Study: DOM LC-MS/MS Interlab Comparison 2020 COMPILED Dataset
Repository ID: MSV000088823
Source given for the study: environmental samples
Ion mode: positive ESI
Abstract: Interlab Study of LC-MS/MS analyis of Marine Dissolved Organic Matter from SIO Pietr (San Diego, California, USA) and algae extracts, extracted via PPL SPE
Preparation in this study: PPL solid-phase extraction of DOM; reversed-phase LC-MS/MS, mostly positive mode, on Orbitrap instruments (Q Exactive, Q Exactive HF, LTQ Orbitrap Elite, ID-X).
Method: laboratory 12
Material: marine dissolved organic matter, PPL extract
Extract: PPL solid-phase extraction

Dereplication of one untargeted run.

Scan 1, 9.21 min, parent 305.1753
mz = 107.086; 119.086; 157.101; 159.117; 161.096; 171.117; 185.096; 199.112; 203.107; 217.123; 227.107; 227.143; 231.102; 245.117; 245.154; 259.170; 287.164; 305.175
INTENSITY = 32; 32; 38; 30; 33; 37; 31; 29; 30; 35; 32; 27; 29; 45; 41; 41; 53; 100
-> The ion is C18H25O4+. Estimated probability 1.00.
Fragment ions: m/z 305.175 precursor | m/z 287.164 C18H23O3+ | m/z 259.170 C17H23O2+ | m/z 245.154 C16H21O2+ | m/z 231.102 C14H15O3+ | m/z 227.143 C16H19O+ | m/z 227.107 C15H15O2+ | m/z 217.123 C14H17O2+ | m/z 203.107 C13H15O2+ | m/z 199.112 C14H15O+ | m/z 185.096 C13H13O+ | m/z 171.117 C13H15+ | m/z 161.096 C11H13O+ | m/z 159.117 C12H15+ | m/z 157.101 C12H13+ | m/z 119.086 C9H11+ | m/z 107.086 C8H11+

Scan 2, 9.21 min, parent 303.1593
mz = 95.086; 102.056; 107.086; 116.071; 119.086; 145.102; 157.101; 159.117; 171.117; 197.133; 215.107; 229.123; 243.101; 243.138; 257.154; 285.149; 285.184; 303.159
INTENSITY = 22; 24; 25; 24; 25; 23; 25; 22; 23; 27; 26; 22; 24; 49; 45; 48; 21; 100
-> The ion is C18H23O4+. Estimated probability 1.00.
Fragment ions: m/z 303.159 precursor | m/z 285.149 C18H21O3+ | m/z 257.154 C17H21O2+ | m/z 243.138 C16H19O2+ | m/z 229.123 C15H17O2+ | m/z 215.107 C14H15O2+ | m/z 197.133 C15H17+ | m/z 171.117 C13H15+ | m/z 159.117 C12H15+ | m/z 157.101 C12H13+ | m/z 145.102 C11H13+ | m/z 119.086 C9H11+ | m/z 107.086 C8H11+ | m/z 95.086 C7H11+

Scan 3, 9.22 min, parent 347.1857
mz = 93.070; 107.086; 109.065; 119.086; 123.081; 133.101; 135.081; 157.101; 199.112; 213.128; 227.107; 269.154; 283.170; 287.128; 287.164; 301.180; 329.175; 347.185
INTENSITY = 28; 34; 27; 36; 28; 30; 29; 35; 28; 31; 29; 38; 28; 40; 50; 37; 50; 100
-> The ion is C20H27O5+. Estimated probability 1.00.
Fragment ions: m/z 347.185 precursor | m/z 329.175 C20H25O4+ | m/z 301.180 C19H25O3+ | m/z 287.164 C18H23O3+ | m/z 287.128 C17H19O4+ | m/z 283.170 C19H23O2+ | m/z 269.154 C18H21O2+ | m/z 227.107 C15H15O2+ | m/z 213.128 C15H17O+ | m/z 199.112 C14H15O+ | m/z 157.101 C12H13+ | m/z 135.081 C9H11O+ | m/z 119.086 C9H11+ | m/z 109.065 C7H9O+ | m/z 107.086 C8H11+ | m/z 93.070 C7H9+

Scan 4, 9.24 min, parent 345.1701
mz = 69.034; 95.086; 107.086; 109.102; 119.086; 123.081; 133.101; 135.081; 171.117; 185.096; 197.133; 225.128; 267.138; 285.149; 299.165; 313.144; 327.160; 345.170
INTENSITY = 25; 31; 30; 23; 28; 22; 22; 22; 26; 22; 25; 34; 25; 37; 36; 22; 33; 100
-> The ion is C20H25O5+. Estimated probability 1.00.
Fragment ions: m/z 345.170 precursor | m/z 327.160 C20H23O4+ | m/z 313.144 C19H21O4+ | m/z 299.165 C19H23O3+ | m/z 285.149 C18H21O3+ | m/z 267.138 C18H19O2+ | m/z 225.128 C16H17O+ | m/z 197.133 C15H17+ | m/z 185.096 C13H13O+ | m/z 171.117 C13H15+ | m/z 135.081 C9H11O+ | m/z 119.086 C9H11+ | m/z 109.102 C8H13+ | m/z 107.086 C8H11+ | m/z 95.086 C7H11+ | m/z 69.034 C4H5O+

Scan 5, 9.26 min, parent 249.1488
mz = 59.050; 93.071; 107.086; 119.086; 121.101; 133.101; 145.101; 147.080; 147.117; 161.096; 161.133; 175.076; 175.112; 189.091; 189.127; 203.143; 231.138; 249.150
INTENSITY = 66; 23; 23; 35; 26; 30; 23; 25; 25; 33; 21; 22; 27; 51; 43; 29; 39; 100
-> The ion is C15H21O3+. Estimated probability 1.00.
Fragment ions: m/z 249.150 precursor | m/z 231.138 C15H19O2+ | m/z 203.143 C14H19O+ | m/z 189.127 C13H17O+ | m/z 189.091 C12H13O2+ | m/z 175.112 C12H15O+ | m/z 175.076 C11H11O2+ | m/z 161.133 C12H17+ | m/z 161.096 C11H13O+ | m/z 147.117 C11H15+ | m/z 147.080 C10H11O+ | m/z 145.101 C11H13+ | m/z 119.086 C9H11+ | m/z 107.086 C8H11+ | m/z 93.071 C7H9+ | m/z 59.050 C3H7O+

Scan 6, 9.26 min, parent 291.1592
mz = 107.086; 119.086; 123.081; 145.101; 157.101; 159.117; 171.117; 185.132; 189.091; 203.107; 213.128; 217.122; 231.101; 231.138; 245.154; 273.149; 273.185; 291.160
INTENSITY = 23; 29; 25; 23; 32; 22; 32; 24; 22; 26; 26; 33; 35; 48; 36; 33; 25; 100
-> The ion is C17H23O4+. Estimated probability 1.00.
Fragment ions: m/z 291.160 precursor | m/z 273.149 C17H21O3+ | m/z 245.154 C16H21O2+ | m/z 231.138 C15H19O2+ | m/z 217.122 C14H17O2+ | m/z 213.128 C15H17O+ | m/z 203.107 C13H15O2+ | m/z 189.091 C12H13O2+ | m/z 185.132 C14H17+ | m/z 171.117 C13H15+ | m/z 159.117 C12H15+ | m/z 157.101 C12H13+ | m/z 145.101 C11H13+ | m/z 119.086 C9H11+ | m/z 107.086 C8H11+

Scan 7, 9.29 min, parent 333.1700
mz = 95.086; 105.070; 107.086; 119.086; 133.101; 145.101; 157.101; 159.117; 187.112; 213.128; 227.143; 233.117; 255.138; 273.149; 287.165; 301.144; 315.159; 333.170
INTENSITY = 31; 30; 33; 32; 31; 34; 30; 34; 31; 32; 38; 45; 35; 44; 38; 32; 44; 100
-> The ion is C19H25O5+. Estimated probability 0.98.
Fragment ions: m/z 333.170 precursor | m/z 315.159 C19H23O4+ | m/z 301.144 C18H21O4+ | m/z 287.165 C18H23O3+ | m/z 273.149 C17H21O3+ | m/z 255.138 C17H19O2+ | m/z 233.117 C14H17O3+ | m/z 227.143 C16H19O+ | m/z 213.128 C15H17O+ | m/z 187.112 C13H15O+ | m/z 159.117 C12H15+ | m/z 157.101 C12H13+ | m/z 145.101 C11H13+ | m/z 119.086 C9H11+ | m/z 107.086 C8H11+ | m/z 105.070 C8H9+ | m/z 95.086 C7H11+

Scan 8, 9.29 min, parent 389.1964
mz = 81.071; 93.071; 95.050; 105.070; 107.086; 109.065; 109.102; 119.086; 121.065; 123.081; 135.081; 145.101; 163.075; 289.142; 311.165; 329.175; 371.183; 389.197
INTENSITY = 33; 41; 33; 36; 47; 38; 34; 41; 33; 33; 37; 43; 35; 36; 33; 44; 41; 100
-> The ion is C22H29O6+. Estimated probability 1.00.
Fragment ions: m/z 389.197 precursor | m/z 329.175 C20H25O4+ | m/z 311.165 C20H23O3+ | m/z 163.075 C10H11O2+ | m/z 145.101 C11H13+ | m/z 135.081 C9H11O+ | m/z 121.065 C8H9O+ | m/z 119.086 C9H11+ | m/z 109.102 C8H13+ | m/z 109.065 C7H9O+ | m/z 107.086 C8H11+ | m/z 105.070 C8H9+ | m/z 95.050 C6H7O+ | m/z 93.071 C7H9+ | m/z 81.071 C6H9+

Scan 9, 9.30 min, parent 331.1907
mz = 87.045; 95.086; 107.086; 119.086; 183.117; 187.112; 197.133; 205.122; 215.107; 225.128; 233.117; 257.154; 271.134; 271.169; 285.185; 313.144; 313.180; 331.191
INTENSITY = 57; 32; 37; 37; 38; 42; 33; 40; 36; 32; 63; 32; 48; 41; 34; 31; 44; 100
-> The ion is C20H27O4+. Estimated probability 1.00.
Fragment ions: m/z 331.191 precursor | m/z 313.180 C20H25O3+ | m/z 285.185 C19H25O2+ | m/z 271.169 C18H23O2+ | m/z 271.134 C17H19O3+ | m/z 257.154 C17H21O2+ | m/z 233.117 C14H17O3+ | m/z 225.128 C16H17O+ | m/z 215.107 C14H15O2+ | m/z 205.122 C13H17O2+ | m/z 197.133 C15H17+ | m/z 187.112 C13H15O+ | m/z 183.117 C14H15+ | m/z 119.086 C9H11+ | m/z 107.086 C8H11+ | m/z 95.086 C7H11+ | m/z 87.045 C4H7O2+

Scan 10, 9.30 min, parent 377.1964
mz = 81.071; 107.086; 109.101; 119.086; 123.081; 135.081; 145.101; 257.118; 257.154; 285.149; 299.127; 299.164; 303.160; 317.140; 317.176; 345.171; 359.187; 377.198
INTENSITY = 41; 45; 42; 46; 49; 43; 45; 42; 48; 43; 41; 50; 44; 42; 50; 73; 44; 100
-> The ion is C21H29O6+. Estimated probability 1.00.
Fragment ions: m/z 377.198 precursor | m/z 359.187 C21H27O5+ | m/z 345.171 C20H25O5+ | m/z 317.176 C19H25O4+ | m/z 317.140 C18H21O5+ | m/z 303.160 C18H23O4+ | m/z 299.164 C19H23O3+ | m/z 299.127 C18H19O4+ | m/z 285.149 C18H21O3+ | m/z 257.154 C17H21O2+ | m/z 257.118 C16H17O3+ | m/z 145.101 C11H13+ | m/z 135.081 C9H11O+ | m/z 119.086 C9H11+ | m/z 109.101 C8H13+ | m/z 107.086 C8H11+ | m/z 81.071 C6H9+

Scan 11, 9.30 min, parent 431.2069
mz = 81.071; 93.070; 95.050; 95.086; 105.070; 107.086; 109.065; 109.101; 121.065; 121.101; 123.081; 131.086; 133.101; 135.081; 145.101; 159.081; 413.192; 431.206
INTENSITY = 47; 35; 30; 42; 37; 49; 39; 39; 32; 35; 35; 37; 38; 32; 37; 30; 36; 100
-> The ion is C24H31O7+. Estimated probability 1.00.
Fragment ions: m/z 431.206 precursor | m/z 159.081 C11H11O+ | m/z 145.101 C11H13+ | m/z 135.081 C9H11O+ | m/z 131.086 C10H11+ | m/z 121.065 C8H9O+ | m/z 109.101 C8H13+ | m/z 109.065 C7H9O+ | m/z 107.086 C8H11+ | m/z 105.070 C8H9+ | m/z 95.086 C7H11+ | m/z 95.050 C6H7O+ | m/z 93.070 C7H9+ | m/z 81.071 C6H9+

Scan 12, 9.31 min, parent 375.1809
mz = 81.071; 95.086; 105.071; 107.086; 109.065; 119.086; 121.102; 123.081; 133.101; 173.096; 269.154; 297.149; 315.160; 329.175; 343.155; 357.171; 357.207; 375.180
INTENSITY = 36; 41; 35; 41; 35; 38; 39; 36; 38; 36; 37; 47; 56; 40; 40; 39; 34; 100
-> The ion is C21H27O6+. Estimated probability 1.00.
Fragment ions: m/z 375.180 precursor | m/z 357.171 C21H25O5+ | m/z 343.155 C20H23O5+ | m/z 329.175 C20H25O4+ | m/z 315.160 C19H23O4+ | m/z 297.149 C19H21O3+ | m/z 269.154 C18H21O2+ | m/z 173.096 C12H13O+ | m/z 119.086 C9H11+ | m/z 109.065 C7H9O+ | m/z 107.086 C8H11+ | m/z 105.071 C8H9+ | m/z 95.086 C7H11+ | m/z 81.071 C6H9+

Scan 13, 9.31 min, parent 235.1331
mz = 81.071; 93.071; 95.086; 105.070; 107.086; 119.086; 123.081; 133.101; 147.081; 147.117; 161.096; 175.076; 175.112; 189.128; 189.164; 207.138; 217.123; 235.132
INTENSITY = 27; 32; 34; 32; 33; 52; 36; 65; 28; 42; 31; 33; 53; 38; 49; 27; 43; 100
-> Unassigned.

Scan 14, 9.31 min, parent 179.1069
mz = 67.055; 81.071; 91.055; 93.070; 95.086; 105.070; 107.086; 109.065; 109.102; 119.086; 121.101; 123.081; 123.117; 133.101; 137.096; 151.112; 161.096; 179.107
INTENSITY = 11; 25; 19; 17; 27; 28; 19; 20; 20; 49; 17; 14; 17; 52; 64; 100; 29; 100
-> The ion is C11H15O2+. Estimated probability 1.00.
Fragment ions: m/z 179.107 precursor | m/z 161.096 C11H13O+ | m/z 151.112 C10H15O+ | m/z 137.096 C9H13O+ | m/z 123.117 C9H15+ | m/z 119.086 C9H11+ | m/z 109.102 C8H13+ | m/z 109.065 C7H9O+ | m/z 107.086 C8H11+ | m/z 105.070 C8H9+ | m/z 95.086 C7H11+ | m/z 93.070 C7H9+ | m/z 91.055 C7H7+ | m/z 81.071 C6H9+ | m/z 67.055 C5H7+

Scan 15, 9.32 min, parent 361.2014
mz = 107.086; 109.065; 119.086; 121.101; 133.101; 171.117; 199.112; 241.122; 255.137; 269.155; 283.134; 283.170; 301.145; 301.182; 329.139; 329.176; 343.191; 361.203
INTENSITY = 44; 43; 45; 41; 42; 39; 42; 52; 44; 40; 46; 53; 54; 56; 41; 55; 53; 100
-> The ion is C21H29O5+. Estimated probability 0.99.
Fragment ions: m/z 361.203 precursor | m/z 343.191 C21H27O4+ | m/z 329.176 C20H25O4+ | m/z 301.182 C19H25O3+ | m/z 301.145 C18H21O4+ | m/z 283.170 C19H23O2+ | m/z 283.134 C18H19O3+ | m/z 269.155 C18H21O2+ | m/z 241.122 C16H17O2+ | m/z 199.112 C14H15O+ | m/z 171.117 C13H15+ | m/z 119.086 C9H11+ | m/z 109.065 C7H9O+ | m/z 107.086 C8H11+

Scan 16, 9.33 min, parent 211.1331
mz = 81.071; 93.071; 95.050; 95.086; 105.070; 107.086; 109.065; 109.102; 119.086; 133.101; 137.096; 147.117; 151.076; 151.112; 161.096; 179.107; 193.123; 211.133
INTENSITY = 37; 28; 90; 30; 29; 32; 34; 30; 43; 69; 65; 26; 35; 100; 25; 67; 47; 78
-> The ion is C12H19O3+. Estimated probability 1.00.
Fragment ions: m/z 211.133 precursor | m/z 193.123 C12H17O2+ | m/z 179.107 C11H15O2+ | m/z 161.096 C11H13O+ | m/z 151.112 C10H15O+ | m/z 151.076 C9H11O2+ | m/z 147.117 C11H15+ | m/z 137.096 C9H13O+ | m/z 119.086 C9H11+ | m/z 109.102 C8H13+ | m/z 109.065 C7H9O+ | m/z 107.086 C8H11+ | m/z 105.070 C8H9+ | m/z 95.086 C7H11+ | m/z 95.050 C6H7O+ | m/z 93.071 C7H9+ | m/z 81.071 C6H9+

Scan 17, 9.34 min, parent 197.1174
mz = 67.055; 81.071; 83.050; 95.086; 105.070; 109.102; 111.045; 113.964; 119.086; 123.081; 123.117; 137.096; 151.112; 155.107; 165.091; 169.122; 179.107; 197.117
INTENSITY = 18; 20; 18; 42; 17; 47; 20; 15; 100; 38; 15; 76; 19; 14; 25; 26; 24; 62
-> The ion is C11H17O3+. Estimated probability 1.00.
Fragment ions: m/z 197.117 precursor | m/z 179.107 C11H15O2+ | m/z 169.122 C10H17O2+ | m/z 165.091 C10H13O2+ | m/z 155.107 C9H15O2+ | m/z 151.112 C10H15O+ | m/z 137.096 C9H13O+ | m/z 123.117 C9H15+ | m/z 119.086 C9H11+ | m/z 111.045 C6H7O2+ | m/z 109.102 C8H13+ | m/z 105.070 C8H9+ | m/z 95.086 C7H11+ | m/z 83.050 C5H7O+ | m/z 81.071 C6H9+ | m/z 67.055 C5H7+

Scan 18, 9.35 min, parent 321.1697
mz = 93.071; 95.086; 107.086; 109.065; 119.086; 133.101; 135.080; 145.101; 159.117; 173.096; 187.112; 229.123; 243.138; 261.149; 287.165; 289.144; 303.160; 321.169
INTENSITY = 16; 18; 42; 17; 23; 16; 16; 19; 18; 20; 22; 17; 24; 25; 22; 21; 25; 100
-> No confident match or formula.

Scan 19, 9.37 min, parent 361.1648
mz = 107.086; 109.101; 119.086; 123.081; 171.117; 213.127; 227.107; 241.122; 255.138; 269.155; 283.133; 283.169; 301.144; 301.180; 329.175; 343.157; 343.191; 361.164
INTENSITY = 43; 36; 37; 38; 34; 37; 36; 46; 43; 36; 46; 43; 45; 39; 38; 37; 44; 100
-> The ion is C20H25O6+. Estimated probability 1.00.
Fragment ions: m/z 361.164 precursor | m/z 301.144 C18H21O4+ | m/z 283.169 C19H23O2+ | m/z 283.133 C18H19O3+ | m/z 269.155 C18H21O2+ | m/z 255.138 C17H19O2+ | m/z 241.122 C16H17O2+ | m/z 227.107 C15H15O2+ | m/z 213.127 C15H17O+ | m/z 171.117 C13H15+ | m/z 119.086 C9H11+ | m/z 109.101 C8H13+ | m/z 107.086 C8H11+

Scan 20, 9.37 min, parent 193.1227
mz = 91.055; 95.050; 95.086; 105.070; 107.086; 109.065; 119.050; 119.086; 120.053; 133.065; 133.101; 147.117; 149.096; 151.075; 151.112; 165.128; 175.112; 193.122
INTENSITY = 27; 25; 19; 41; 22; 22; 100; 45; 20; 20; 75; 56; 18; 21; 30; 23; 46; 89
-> The ion is C12H17O2+. Estimated probability 1.00.
Fragment ions: m/z 193.122 precursor | m/z 175.112 C12H15O+ | m/z 165.128 C11H17O+ | m/z 151.112 C10H15O+ | m/z 151.075 C9H11O2+ | m/z 149.096 C10H13O+ | m/z 147.117 C11H15+ | m/z 133.065 C9H9O+ | m/z 119.086 C9H11+ | m/z 119.050 C8H7O+ | m/z 109.065 C7H9O+ | m/z 107.086 C8H11+ | m/z 105.070 C8H9+ | m/z 95.086 C7H11+ | m/z 95.050 C6H7O+ | m/z 91.055 C7H7+

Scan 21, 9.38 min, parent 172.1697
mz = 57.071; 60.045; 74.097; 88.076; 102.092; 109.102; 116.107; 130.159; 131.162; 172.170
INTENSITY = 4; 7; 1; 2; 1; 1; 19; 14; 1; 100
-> The ion is C10H22NO+. Estimated probability 1.00.
Fragment ions: m/z 172.170 precursor | m/z 130.159 C8H20N+ | m/z 116.107 C6H14NO+ | m/z 109.102 C8H13+ | m/z 102.092 C5H12NO+ | m/z 88.076 C4H10NO+ | m/z 74.097 C4H12N+ | m/z 60.045 C2H6NO+ | m/z 57.071 C4H9+

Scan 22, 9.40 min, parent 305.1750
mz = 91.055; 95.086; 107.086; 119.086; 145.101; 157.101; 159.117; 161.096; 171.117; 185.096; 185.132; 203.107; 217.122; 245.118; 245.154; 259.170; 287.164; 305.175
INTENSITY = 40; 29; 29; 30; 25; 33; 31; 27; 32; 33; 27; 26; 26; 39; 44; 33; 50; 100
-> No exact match. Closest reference: parthenolide, C=C1C(=O)OC2C1CCC(C)=CCCC1(C)OC21 ([M+H]+ 249.1485), shifted by +56.0262 (+C3H4O). Likely C18H24O4, observed as [M+H]+. The link is tentative.
Fragment ions: m/z 305.175 precursor | m/z 287.164 C18H23O3+ | m/z 259.170 C17H23O2+ | m/z 245.154 C16H21O2+ | m/z 245.118 C15H17O3+ | m/z 217.122 C14H17O2+ | m/z 203.107 C13H15O2+ | m/z 185.132 C14H17+ | m/z 185.096 C13H13O+ | m/z 171.117 C13H15+ | m/z 161.096 C11H13O+ | m/z 159.117 C12H15+ | m/z 157.101 C12H13+ | m/z 145.101 C11H13+ | m/z 119.086 C9H11+ | m/z 107.086 C8H11+ | m/z 95.086 C7H11+ | m/z 91.055 C7H7+

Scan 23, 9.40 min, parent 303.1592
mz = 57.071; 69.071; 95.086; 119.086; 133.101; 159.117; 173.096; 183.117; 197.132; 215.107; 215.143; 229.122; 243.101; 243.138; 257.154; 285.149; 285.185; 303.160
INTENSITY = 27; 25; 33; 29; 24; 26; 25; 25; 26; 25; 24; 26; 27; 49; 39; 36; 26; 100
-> The ion is C18H23O4+. Estimated probability 1.00.
Fragment ions: m/z 303.160 precursor | m/z 285.149 C18H21O3+ | m/z 257.154 C17H21O2+ | m/z 243.138 C16H19O2+ | m/z 229.122 C15H17O2+ | m/z 215.143 C15H19O+ | m/z 215.107 C14H15O2+ | m/z 197.132 C15H17+ | m/z 183.117 C14H15+ | m/z 173.096 C12H13O+ | m/z 159.117 C12H15+ | m/z 119.086 C9H11+ | m/z 95.086 C7H11+ | m/z 69.071 C5H9+ | m/z 57.071 C4H9+

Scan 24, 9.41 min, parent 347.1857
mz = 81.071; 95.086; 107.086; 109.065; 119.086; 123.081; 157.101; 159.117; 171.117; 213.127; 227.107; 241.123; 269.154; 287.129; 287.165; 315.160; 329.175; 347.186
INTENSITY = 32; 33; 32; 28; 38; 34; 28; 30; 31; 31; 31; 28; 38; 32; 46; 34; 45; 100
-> The ion is C20H27O5+. Estimated probability 1.00.
Fragment ions: m/z 347.186 precursor | m/z 329.175 C20H25O4+ | m/z 315.160 C19H23O4+ | m/z 287.165 C18H23O3+ | m/z 287.129 C17H19O4+ | m/z 269.154 C18H21O2+ | m/z 241.123 C16H17O2+ | m/z 227.107 C15H15O2+ | m/z 213.127 C15H17O+ | m/z 171.117 C13H15+ | m/z 159.117 C12H15+ | m/z 157.101 C12H13+ | m/z 119.086 C9H11+ | m/z 109.065 C7H9O+ | m/z 107.086 C8H11+ | m/z 95.086 C7H11+ | m/z 81.071 C6H9+

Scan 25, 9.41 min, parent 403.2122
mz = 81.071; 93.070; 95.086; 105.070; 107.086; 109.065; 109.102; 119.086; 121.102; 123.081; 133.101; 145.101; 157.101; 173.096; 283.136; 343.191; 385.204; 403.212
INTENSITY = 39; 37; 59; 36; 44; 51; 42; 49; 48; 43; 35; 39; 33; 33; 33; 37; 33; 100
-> The ion is C23H31O6+. Estimated probability 1.00.
Fragment ions: m/z 403.212 precursor | m/z 385.204 C23H29O5+ | m/z 343.191 C21H27O4+ | m/z 173.096 C12H13O+ | m/z 157.101 C12H13+ | m/z 145.101 C11H13+ | m/z 119.086 C9H11+ | m/z 109.102 C8H13+ | m/z 109.065 C7H9O+ | m/z 107.086 C8H11+ | m/z 105.070 C8H9+ | m/z 95.086 C7H11+ | m/z 93.070 C7H9+ | m/z 81.071 C6H9+

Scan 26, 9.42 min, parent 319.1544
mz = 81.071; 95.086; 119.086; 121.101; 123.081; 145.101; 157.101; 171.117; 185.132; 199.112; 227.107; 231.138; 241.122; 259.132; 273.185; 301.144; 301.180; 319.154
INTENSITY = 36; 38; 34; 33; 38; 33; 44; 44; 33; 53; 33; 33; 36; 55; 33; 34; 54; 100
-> The ion is C18H23O5+. Estimated probability 0.98.
Fragment ions: m/z 319.154 precursor | m/z 301.144 C18H21O4+ | m/z 259.132 C16H19O3+ | m/z 241.122 C16H17O2+ | m/z 231.138 C15H19O2+ | m/z 227.107 C15H15O2+ | m/z 199.112 C14H15O+ | m/z 185.132 C14H17+ | m/z 171.117 C13H15+ | m/z 157.101 C12H13+ | m/z 145.101 C11H13+ | m/z 119.086 C9H11+ | m/z 95.086 C7H11+ | m/z 81.071 C6H9+

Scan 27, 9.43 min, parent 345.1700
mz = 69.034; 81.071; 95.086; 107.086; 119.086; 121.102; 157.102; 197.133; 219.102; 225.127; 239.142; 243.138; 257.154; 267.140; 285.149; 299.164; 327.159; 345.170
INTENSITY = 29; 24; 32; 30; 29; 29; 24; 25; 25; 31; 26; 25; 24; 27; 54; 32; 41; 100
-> The ion is C20H25O5+. Estimated probability 0.99.
Fragment ions: m/z 345.170 precursor | m/z 327.159 C20H23O4+ | m/z 299.164 C19H23O3+ | m/z 285.149 C18H21O3+ | m/z 267.140 C18H19O2+ | m/z 257.154 C17H21O2+ | m/z 243.138 C16H19O2+ | m/z 225.127 C16H17O+ | m/z 219.102 C13H15O3+ | m/z 197.133 C15H17+ | m/z 157.102 C12H13+ | m/z 119.086 C9H11+ | m/z 107.086 C8H11+ | m/z 95.086 C7H11+ | m/z 81.071 C6H9+ | m/z 69.034 C4H5O+

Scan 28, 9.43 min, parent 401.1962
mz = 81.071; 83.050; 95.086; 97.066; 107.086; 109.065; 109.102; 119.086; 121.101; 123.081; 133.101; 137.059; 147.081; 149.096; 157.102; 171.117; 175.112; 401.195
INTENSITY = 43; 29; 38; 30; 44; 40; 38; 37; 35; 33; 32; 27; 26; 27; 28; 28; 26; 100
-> The ion is C23H29O6+. Estimated probability 0.99.
Fragment ions: m/z 401.195 precursor | m/z 175.112 C12H15O+ | m/z 171.117 C13H15+ | m/z 157.102 C12H13+ | m/z 149.096 C10H13O+ | m/z 147.081 C10H11O+ | m/z 137.059 C8H9O2+ | m/z 119.086 C9H11+ | m/z 109.102 C8H13+ | m/z 109.065 C7H9O+ | m/z 107.086 C8H11+ | m/z 97.066 C6H9O+ | m/z 95.086 C7H11+ | m/z 83.050 C5H7O+ | m/z 81.071 C6H9+

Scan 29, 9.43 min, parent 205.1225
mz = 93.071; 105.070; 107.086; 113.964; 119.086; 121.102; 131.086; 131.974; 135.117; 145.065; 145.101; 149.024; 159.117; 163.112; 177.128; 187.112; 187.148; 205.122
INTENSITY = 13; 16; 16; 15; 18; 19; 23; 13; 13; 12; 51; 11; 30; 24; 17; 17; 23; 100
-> The ion is C13H17O2+. Estimated probability 1.00.
Fragment ions: m/z 205.122 precursor | m/z 187.112 C13H15O+ | m/z 177.128 C12H17O+ | m/z 163.112 C11H15O+ | m/z 159.117 C12H15+ | m/z 145.101 C11H13+ | m/z 145.065 C10H9O+ | m/z 135.117 C10H15+ | m/z 131.086 C10H11+ | m/z 119.086 C9H11+ | m/z 107.086 C8H11+ | m/z 105.070 C8H9+ | m/z 93.071 C7H9+
